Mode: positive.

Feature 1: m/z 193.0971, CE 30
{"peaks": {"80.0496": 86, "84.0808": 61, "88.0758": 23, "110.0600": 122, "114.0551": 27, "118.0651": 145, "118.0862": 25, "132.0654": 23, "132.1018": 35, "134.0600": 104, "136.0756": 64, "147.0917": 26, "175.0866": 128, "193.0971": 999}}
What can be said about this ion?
Ion formula C10H13N2O2+; adduct and structure open.
Peaks:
- m/z 80.0496 C5H6N+
- m/z 84.0808 C5H10N+
- m/z 88.0758 C4H10NO+
- m/z 110.0600 C6H8NO+ (loss of C4H5NO)
- m/z 114.0551 C5H8NO2+ (loss of C5H5N)
- m/z 118.0651 C8H8N+ (loss of C2H5NO2)
- m/z 134.0600 C8H8NO+ (loss of C2H5NO)
- m/z 136.0756 C8H10NO+ (loss of C2H3NO)
- m/z 147.0917 C9H11N2+ (loss of CH2O2)
- m/z 175.0866 C10H11N2O+ (loss of H2O)
- m/z 193.0971 C10H13N2O2+ (precursor)

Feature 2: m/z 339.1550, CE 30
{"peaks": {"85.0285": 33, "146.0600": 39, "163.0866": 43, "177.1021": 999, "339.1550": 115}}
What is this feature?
Ion formula C16H23N2O6+; adduct and structure open.
Ranked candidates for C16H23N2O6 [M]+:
- CN1C(=O)CCC1c1ccc[n+](C2OC(CO)C(O)C(O)C2O)c1: 30%
- none of these: 70%
Peaks:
- m/z 163.0866 C9H11N2O+
- m/z 177.1021 C10H13N2O+
- m/z 339.1550 C16H23N2O6+ (precursor)

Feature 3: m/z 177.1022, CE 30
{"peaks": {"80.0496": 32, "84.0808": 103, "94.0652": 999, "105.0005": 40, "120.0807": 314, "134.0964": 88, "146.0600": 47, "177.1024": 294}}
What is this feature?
Ion formula C10H13N2O+; adduct and structure open. Likely class: Pyridines and derivatives. Possibly an in-source product of scan 2.
Peaks:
- m/z 84.0808 C5H10N+ (loss of C5H3NO)
- m/z 94.0652 C6H8N+ (loss of C4H5NO)
- m/z 120.0807 C8H10N+ (loss of C2H3NO)
- m/z 134.0964 C9H12N+ (loss of HNCO)
- m/z 146.0600 C9H8NO+ (loss of CH5N)
- m/z 177.1024 C10H13N2O+ (precursor)

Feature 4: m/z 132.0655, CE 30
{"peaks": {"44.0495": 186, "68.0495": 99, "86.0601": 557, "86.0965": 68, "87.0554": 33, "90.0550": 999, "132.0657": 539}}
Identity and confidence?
Ion formula C5H10NO3+; adduct and structure open.
Peaks:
- m/z 44.0495 C2H6N+ (loss of C3H4O3)
- m/z 68.0495 C4H6N+ (loss of CH2O2 + H2O)
- m/z 86.0601 C4H8NO+ (loss of CH2O2)
- m/z 90.0550 C3H8NO2+ (loss of C2H2O)
- m/z 132.0657 C5H10NO3+ (precursor)

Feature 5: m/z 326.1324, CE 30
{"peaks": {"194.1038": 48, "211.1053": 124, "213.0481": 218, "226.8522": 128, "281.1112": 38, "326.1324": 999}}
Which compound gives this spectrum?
C12H21N3NaO6+; most likely C12H21N3O6 as [M+Na]+. No structure assigned. Another ion of the same compound would help confirm this.
Peaks:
- m/z 211.1053 C8H16N2NaO3+
- m/z 213.0481 C6H10N2NaO5+
- m/z 281.1112 C11H18N2NaO5+ (loss of CH3NO)
- m/z 326.1324 C12H21N3NaO6+ (precursor)
